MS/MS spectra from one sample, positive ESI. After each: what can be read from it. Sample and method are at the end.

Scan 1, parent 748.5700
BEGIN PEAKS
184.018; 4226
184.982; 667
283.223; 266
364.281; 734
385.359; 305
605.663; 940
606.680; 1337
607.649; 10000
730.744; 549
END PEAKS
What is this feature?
No annotation. It comes off at 61.0 min.

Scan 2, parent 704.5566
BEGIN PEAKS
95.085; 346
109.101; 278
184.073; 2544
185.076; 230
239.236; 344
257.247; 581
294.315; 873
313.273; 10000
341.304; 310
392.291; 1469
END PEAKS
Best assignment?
[M+H]+ of PE O-34:1, C39H78NO7P. Confidence 0.99. It comes off at 61.4 min.
Peak assignments: 184.073 = C5H15NO4P+ | 257.247 = C16H33O2+ | 294.315 = C20H40N+ | 313.273 = C19H37O3+ | 392.291 = C20H43NO4P+

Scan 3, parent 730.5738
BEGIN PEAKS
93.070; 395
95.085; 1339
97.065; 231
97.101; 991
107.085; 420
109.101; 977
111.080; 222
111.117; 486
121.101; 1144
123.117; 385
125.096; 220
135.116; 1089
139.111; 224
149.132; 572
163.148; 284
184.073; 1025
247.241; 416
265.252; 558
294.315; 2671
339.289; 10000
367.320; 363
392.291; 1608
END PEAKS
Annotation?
Ion formula C41H81NO7P+; adduct and structure open. Likely class: Glycerophospholipids. Confidence 1.00. It comes off at 61.5 min.
Peak assignments: 95.085 = C7H11+ | 97.101 = C7H13+ | 107.085 = C8H11+ | 109.101 = C8H13+ | 111.117 = C8H15+ | 121.101 = C9H13+ | 135.116 = C10H15+ | 149.132 = C11H17+ | 184.073 = C5H15NO4P+ | 247.241 = C18H31+ | 265.252 = C18H33O+ | 294.315 = C20H40N+ | 339.289 = C21H39O3+

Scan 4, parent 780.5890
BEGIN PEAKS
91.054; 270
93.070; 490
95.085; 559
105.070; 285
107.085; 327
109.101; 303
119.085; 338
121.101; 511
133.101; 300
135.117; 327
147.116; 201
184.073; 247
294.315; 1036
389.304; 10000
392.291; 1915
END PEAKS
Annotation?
Ion formula C45H83NO7P+; adduct and structure open. Likely class: Glycerophospholipids. Confidence 1.00. It comes off at 61.7 min.
Peak assignments: 93.070 = C7H9+ | 95.085 = C7H11+ | 121.101 = C9H13+ | 294.315 = C20H40N+ | 389.304 = C25H41O3+

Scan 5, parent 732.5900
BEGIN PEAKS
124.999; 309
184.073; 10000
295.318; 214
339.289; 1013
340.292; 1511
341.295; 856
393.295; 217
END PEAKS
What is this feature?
ether phosphatidylcholine; PC O-33:1; C41H82NO7P; [M+H]+. Sum composition; the individual chains are not resolved. It comes off at 61.7 min.
Peak assignments: 184.073 = C5H15NO4P+ | 339.289 = C21H39O3+

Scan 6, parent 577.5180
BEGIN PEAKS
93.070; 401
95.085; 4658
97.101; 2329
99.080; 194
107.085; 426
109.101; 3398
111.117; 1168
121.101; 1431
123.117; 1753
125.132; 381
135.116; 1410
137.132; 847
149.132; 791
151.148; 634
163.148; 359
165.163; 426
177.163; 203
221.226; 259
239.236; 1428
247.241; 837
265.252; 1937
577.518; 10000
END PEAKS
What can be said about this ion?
Ion formula C37H69O4+; adduct and structure open. Likely class: Glycerolipids. Confidence 1.00. It comes off at 61.9 min.
Peak assignments: 93.070 = C7H9+ | 95.085 = C7H11+ | 97.101 = C7H13+ | 99.080 = C6H11O+ | 107.085 = C8H11+ | 109.101 = C8H13+ | 111.117 = C8H15+ | 121.101 = C9H13+ | 123.117 = C9H15+ | 125.132 = C9H17+ | 135.116 = C10H15+ | 137.132 = C10H17+ | 149.132 = C11H17+ | 151.148 = C11H19+ | 163.148 = C12H19+ | 165.163 = C12H21+ | 177.163 = C13H21+ | 221.226 = C16H29+ | 239.236 = C16H31O+ | 247.241 = C18H31+ | 265.252 = C18H33O+ | 577.518 = C37H69O4+ (precursor)

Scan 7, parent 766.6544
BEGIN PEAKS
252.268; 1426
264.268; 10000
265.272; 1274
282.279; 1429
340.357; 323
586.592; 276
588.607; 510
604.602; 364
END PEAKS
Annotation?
C46H88NO7+; most likely C46H89NO8 as [M+H-H2O]+. No structure assigned. Likely class: Sphingolipids. Confidence 0.99. It comes off at 61.9 min.
Peak assignments: 252.268 = C17H34N+ | 264.268 = C18H34N+ | 282.279 = C18H36NO+ | 588.607 = C40H78NO+

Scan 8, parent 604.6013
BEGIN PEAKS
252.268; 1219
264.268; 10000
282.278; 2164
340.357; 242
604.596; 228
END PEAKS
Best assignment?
Cer 18:1;O2/22:0, C40H79NO3, [M+H-H2O]+; ceramide by its class-specific fragments. It comes off at 62.0 min.
Peak assignments: 252.268 = C17H34N+ | 264.268 = C18H34N+ | 282.278 = C18H36NO+ | 604.596 = C40H78NO2+ (precursor)

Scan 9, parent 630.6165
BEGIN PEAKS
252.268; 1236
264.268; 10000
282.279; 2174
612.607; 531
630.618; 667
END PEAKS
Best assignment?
Cer 18:1;O2/24:1, C42H81NO3, [M+H-H2O]+; ceramide by its class-specific fragments. Double-bond positions are not determined. It comes off at 62.0 min.
Peak assignments: 252.268 = C17H34N+ | 264.268 = C18H34N+ | 282.279 = C18H36NO+ | 612.607 = C42H78NO+ loss of H2O | 630.618 = C42H80NO2+ (precursor)

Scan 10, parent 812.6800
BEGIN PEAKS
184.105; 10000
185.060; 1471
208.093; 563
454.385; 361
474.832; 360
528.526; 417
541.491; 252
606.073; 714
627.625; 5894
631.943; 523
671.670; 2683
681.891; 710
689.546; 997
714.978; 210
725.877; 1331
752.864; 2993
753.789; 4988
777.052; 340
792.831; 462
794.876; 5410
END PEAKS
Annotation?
No annotation. It comes off at 62.1 min.

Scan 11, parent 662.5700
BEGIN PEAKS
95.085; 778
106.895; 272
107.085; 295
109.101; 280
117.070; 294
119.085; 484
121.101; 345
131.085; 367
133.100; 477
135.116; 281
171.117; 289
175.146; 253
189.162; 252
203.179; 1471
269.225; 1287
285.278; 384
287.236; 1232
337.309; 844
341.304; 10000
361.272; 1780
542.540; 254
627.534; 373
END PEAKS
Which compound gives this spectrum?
DG 18:0_20:4, C41H72O5, [M+NH4]+; diacylglycerol by its class-specific fragments. It comes off at 62.3 min.
Peak assignments: 95.085 = C7H11+ | 119.085 = C9H11+ | 133.100 = C10H13+ | 203.179 = C15H23+ | 269.225 = C20H29+ | 287.236 = C20H31O+ | 337.309 = C22H41O2+ | 341.304 = C21H41O3+ | 361.272 = C23H37O3+

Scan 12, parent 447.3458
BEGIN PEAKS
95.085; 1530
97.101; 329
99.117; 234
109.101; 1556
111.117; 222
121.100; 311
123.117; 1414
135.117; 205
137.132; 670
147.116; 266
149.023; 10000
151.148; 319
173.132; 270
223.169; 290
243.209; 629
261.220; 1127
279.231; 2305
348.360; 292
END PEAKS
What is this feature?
C28H47O4+; most likely C28H46O4 as [M+H]+. No structure assigned. Confidence 0.99. It comes off at 62.4 min.
Peak assignments: 95.085 = C7H11+ | 109.101 = C8H13+ | 123.117 = C9H15+ | 137.132 = C10H17+ | 149.023 = C8H5O3+ | 243.209 = C18H27+ | 261.220 = C18H29O+ | 279.231 = C18H31O2+
Chance of each structure for C28H46O4 [M+H]+: 5% Didecyl phthalate, CCCCCCCCCCOC(=O)c1ccccc1C(=O)OCCCCCCCCCC | 4% bis(2-propylheptyl) benzene-1,2-dicarboxylate, CCCCCC(CCC)COC(=O)c1ccccc1C(=O)OCC(CCC)CCCCC | 3% 2-(18-methylnonadecoxycarbonyl)benzoic acid, CC(C)CCCCCCCCCCCCCCCCCOC(=O)c1ccccc1C(=O)O | 88% not listed

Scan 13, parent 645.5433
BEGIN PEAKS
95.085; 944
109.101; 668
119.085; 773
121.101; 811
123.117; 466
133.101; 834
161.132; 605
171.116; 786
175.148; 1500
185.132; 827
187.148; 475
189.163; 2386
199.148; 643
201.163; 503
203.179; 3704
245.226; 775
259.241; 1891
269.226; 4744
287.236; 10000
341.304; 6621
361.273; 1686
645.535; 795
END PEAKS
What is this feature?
C41H73O5+; most likely C41H72O5 as [M+H]+. No structure assigned. Likely class: Glycerolipids. Confidence 1.00. It comes off at 62.4 min.
Peak assignments: 95.085 = C7H11+ | 109.101 = C8H13+ | 119.085 = C9H11+ | 121.101 = C9H13+ | 123.117 = C9H15+ | 133.101 = C10H13+ | 161.132 = C12H17+ | 171.116 = C13H15+ | 175.148 = C13H19+ | 185.132 = C14H17+ | 187.148 = C14H19+ | 189.163 = C14H21+ | 199.148 = C15H19+ | 201.163 = C15H21+ | 203.179 = C15H23+ | 245.226 = C18H29+ | 259.241 = C19H31+ | 269.226 = C20H29+ | 287.236 = C20H31O+ | 341.304 = C21H41O3+ | 361.273 = C23H37O3+

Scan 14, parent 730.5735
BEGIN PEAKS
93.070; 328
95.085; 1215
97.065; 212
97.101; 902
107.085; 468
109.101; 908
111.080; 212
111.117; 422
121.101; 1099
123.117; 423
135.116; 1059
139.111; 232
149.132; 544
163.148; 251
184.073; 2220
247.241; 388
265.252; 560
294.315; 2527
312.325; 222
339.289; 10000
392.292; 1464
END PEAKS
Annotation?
Ion formula C41H81NO7P+; adduct and structure open. Confidence 1.00. It comes off at 62.5 min.
Peak assignments: 95.085 = C7H11+ | 97.101 = C7H13+ | 107.085 = C8H11+ | 109.101 = C8H13+ | 111.117 = C8H15+ | 121.101 = C9H13+ | 123.117 = C9H15+ | 135.116 = C10H15+ | 149.132 = C11H17+ | 184.073 = C5H15NO4P+ | 265.252 = C18H33O+ | 294.315 = C20H40N+ | 339.289 = C21H39O3+

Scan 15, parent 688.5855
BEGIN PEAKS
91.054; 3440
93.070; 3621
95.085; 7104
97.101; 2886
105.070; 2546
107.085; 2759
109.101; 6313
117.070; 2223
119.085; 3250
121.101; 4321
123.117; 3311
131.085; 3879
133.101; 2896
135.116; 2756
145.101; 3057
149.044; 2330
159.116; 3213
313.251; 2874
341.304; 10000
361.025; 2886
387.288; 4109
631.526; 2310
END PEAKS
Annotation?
C43H78NO5+; most likely C43H74O5 as [M+NH4]+. No structure assigned. Likely class: Glycerolipids. Confidence 0.93. It comes off at 62.6 min.
Peak assignments: 91.054 = C7H7+ | 93.070 = C7H9+ | 95.085 = C7H11+ | 97.101 = C7H13+ | 105.070 = C8H9+ | 107.085 = C8H11+ | 109.101 = C8H13+ | 117.070 = C9H9+ | 119.085 = C9H11+ | 121.101 = C9H13+ | 123.117 = C9H15+ | 131.085 = C10H11+ | 133.101 = C10H13+ | 135.116 = C10H15+ | 145.101 = C11H13+ | 149.044 = C5H9O5+ | 159.116 = C12H15+ | 313.251 = C22H33O+ | 341.304 = C21H41O3+ | 387.288 = C25H39O3+ | 631.526 = C40H71O5+ loss of C3H7N

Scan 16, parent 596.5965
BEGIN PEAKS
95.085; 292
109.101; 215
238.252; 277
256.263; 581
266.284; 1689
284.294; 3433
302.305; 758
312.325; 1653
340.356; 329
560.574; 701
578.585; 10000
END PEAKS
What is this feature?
C38H78NO3+; most likely C38H77NO3 as [M+H]+. No structure assigned. Likely class: Sphingolipids. Confidence 1.00. It comes off at 63.0 min.
Peak assignments: 256.263 = C16H34NO+ | 266.284 = C18H36N+ | 284.294 = C18H38NO+ | 302.305 = C18H40NO2+ | 312.325 = C20H42NO+ | 560.574 = C38H74NO+ loss of 2 H2O | 578.585 = C38H76NO2+ loss of H2O

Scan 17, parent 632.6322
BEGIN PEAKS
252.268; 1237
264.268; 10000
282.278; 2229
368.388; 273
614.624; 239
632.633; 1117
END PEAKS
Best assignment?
Head-group and chain ions give ceramide: Cer 18:1;O2/24:0, C42H83NO3, [M+H-H2O]+. It comes off at 63.0 min.
Peak assignments: 252.268 = C17H34N+ | 264.268 = C18H34N+ | 282.278 = C18H36NO+ | 632.633 = C42H82NO2+ (precursor)

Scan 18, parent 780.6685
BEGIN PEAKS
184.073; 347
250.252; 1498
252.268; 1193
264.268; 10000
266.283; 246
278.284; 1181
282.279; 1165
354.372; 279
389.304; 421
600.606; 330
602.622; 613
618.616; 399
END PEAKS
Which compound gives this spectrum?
C47H90NO7+; most likely C47H91NO8 as [M+H-H2O]+. No structure assigned. Likely class: Sphingolipids. Confidence 0.98. It comes off at 63.1 min.
Peak assignments: 250.252 = C17H32N+ | 252.268 = C17H34N+ | 264.268 = C18H34N+ | 278.284 = C19H36N+ | 282.279 = C18H36NO+ | 389.304 = C25H41O3+ | 602.622 = C41H80NO+

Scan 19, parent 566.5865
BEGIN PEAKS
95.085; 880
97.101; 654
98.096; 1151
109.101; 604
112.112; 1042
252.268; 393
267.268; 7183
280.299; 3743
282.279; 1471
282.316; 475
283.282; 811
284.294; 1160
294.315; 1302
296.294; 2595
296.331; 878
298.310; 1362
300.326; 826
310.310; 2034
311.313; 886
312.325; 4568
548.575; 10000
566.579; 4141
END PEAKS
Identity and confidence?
C37H76NO2+; most likely C37H75NO2 as [M+H]+. No structure assigned. Confidence 0.91. It comes off at 63.2 min.
Peak assignments: 95.085 = C7H11+ | 97.101 = C7H13+ | 98.096 = C6H12N+ | 109.101 = C8H13+ | 112.112 = C7H14N+ | 267.268 = C18H35O+ | 280.299 = C19H38N+ | 282.279 = C18H36NO+ | 282.316 = C19H40N+ | 284.294 = C18H38NO+ | 294.315 = C20H40N+ | 296.294 = C19H38NO+ | 296.331 = C20H42N+ | 298.310 = C19H40NO+ | 300.326 = C19H42NO+ | 310.310 = C20H40NO+ | 312.325 = C20H42NO+ | 548.575 = C37H74NO+ loss of H2O | 566.579 = C37H76NO2+ (precursor)

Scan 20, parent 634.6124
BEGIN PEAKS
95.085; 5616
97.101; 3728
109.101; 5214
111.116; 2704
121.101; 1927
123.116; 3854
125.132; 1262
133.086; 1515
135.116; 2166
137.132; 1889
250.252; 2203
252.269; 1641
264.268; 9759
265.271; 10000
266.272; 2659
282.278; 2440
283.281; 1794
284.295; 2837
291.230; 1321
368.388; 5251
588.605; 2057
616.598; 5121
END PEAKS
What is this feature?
Lipid: Cer 18:1;O2/23:1 (C41H79NO3, [M+H]+). It comes off at 63.3 min.
Peak assignments: 95.085 = C7H11+ | 97.101 = C7H13+ | 109.101 = C8H13+ | 111.116 = C8H15+ | 121.101 = C9H13+ | 123.116 = C9H15+ | 125.132 = C9H17+ | 135.116 = C10H15+ | 137.132 = C10H17+ | 250.252 = C17H32N+ | 252.269 = C17H34N+ | 264.268 = C18H34N+ | 282.278 = C18H36NO+ | 284.295 = C18H38NO+ | 291.230 = C19H31O2+ | 368.388 = C24H50NO+ | 588.605 = C40H78NO+ loss of CH2O2 | 616.598 = C41H78NO2+ loss of H2O

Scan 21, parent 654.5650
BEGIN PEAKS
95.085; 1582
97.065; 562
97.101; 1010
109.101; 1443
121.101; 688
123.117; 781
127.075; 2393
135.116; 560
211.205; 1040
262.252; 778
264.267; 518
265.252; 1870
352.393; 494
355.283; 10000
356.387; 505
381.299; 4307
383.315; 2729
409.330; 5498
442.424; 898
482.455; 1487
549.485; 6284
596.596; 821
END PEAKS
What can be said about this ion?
triacylglycerol; TG 36:1; C39H72O6; [M+NH4]+. Only the total of carbons and double bonds is known. It comes off at 63.8 min.
Peak assignments: 95.085 = C7H11+ | 97.065 = C6H9O+ | 97.101 = C7H13+ | 109.101 = C8H13+ | 121.101 = C9H13+ | 123.117 = C9H15+ | 127.075 = C7H11O2+ | 135.116 = C10H15+ | 211.205 = C14H27O+ | 262.252 = C18H32N+ | 264.267 = C18H34N+ | 265.252 = C18H33O+ | 352.393 = C24H50N+ | 355.283 = C21H39O4+ | 356.387 = C23H50NO+ | 381.299 = C23H41O4+ | 383.315 = C23H43O4+ | 409.330 = C25H45O4+ | 442.424 = C27H56NO3+ | 482.455 = C30H60NO3+ | 549.485 = C35H65O4+

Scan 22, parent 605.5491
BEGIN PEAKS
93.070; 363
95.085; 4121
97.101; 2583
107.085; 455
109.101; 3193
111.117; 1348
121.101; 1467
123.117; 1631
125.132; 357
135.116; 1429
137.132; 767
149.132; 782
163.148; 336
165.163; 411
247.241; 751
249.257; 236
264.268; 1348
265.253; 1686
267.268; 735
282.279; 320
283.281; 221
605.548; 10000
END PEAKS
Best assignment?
C39H73O4+; most likely C39H74O5 as [M+H-H2O]+. No structure assigned. Confidence 0.94. It comes off at 64.0 min.
Peak assignments: 93.070 = C7H9+ | 95.085 = C7H11+ | 97.101 = C7H13+ | 107.085 = C8H11+ | 109.101 = C8H13+ | 111.117 = C8H15+ | 121.101 = C9H13+ | 123.117 = C9H15+ | 125.132 = C9H17+ | 135.116 = C10H15+ | 137.132 = C10H17+ | 149.132 = C11H17+ | 163.148 = C12H19+ | 165.163 = C12H21+ | 247.241 = C18H31+ | 249.257 = C18H33+ | 265.253 = C18H33O+ | 267.268 = C18H35O+ | 605.548 = C39H73O4+ (precursor)

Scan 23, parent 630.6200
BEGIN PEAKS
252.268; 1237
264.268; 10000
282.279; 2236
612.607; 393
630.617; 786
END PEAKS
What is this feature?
Ion formula C42H80NO2+; adduct and structure open. Likely class: Sphingolipids. Confidence 1.00. It comes off at 64.0 min.
Peak assignments: 252.268 = C17H34N+ | 264.268 = C18H34N+ | 282.279 = C18H36NO+ | 630.617 = C42H80NO2+ (precursor)

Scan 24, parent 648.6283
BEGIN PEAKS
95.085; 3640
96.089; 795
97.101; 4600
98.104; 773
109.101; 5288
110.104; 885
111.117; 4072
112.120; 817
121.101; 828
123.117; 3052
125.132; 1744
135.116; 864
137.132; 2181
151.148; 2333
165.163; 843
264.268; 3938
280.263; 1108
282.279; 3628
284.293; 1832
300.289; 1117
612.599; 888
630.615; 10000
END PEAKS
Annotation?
Lipid: Cer 18:1;O2/24:1 (C42H81NO3, [M+H]+). It comes off at 64.1 min.
Peak assignments: 95.085 = C7H11+ | 97.101 = C7H13+ | 109.101 = C8H13+ | 111.117 = C8H15+ | 121.101 = C9H13+ | 123.117 = C9H15+ | 125.132 = C9H17+ | 135.116 = C10H15+ | 137.132 = C10H17+ | 151.148 = C11H19+ | 165.163 = C12H21+ | 264.268 = C18H34N+ | 280.263 = C18H34NO+ | 282.279 = C18H36NO+ | 284.293 = C18H38NO+ | 300.289 = C18H38NO2+ | 630.615 = C42H80NO2+ loss of H2O

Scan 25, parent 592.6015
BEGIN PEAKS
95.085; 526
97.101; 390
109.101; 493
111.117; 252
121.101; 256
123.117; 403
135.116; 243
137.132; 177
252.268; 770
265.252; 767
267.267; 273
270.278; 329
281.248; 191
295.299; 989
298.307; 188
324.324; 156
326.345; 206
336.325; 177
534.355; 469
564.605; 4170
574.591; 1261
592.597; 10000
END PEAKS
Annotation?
Ion formula C39H78NO2+; adduct and structure open. Confidence 0.98. It comes off at 64.5 min.
Peak assignments: 95.085 = C7H11+ | 97.101 = C7H13+ | 109.101 = C8H13+ | 111.117 = C8H15+ | 121.101 = C9H13+ | 123.117 = C9H15+ | 135.116 = C10H15+ | 137.132 = C10H17+ | 252.268 = C17H34N+ | 265.252 = C18H33O+ | 267.267 = C18H35O+ | 270.278 = C17H36NO+ | 281.248 = C18H33O2+ | 295.299 = C20H39O+ | 336.325 = C22H42NO+ | 564.605 = C38H78NO+ loss of CO | 574.591 = C39H76NO+ loss of H2O | 592.597 = C39H78NO2+ (precursor)

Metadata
Species: Homo sapiens
MS platform: LTQ Orbitrap Velos
Preparation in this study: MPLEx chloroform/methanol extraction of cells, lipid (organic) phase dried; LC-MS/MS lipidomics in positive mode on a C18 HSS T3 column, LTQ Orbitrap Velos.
Material: primary lung fibroblasts
Time: 12 h
Treatment: mock infection (control)
Method: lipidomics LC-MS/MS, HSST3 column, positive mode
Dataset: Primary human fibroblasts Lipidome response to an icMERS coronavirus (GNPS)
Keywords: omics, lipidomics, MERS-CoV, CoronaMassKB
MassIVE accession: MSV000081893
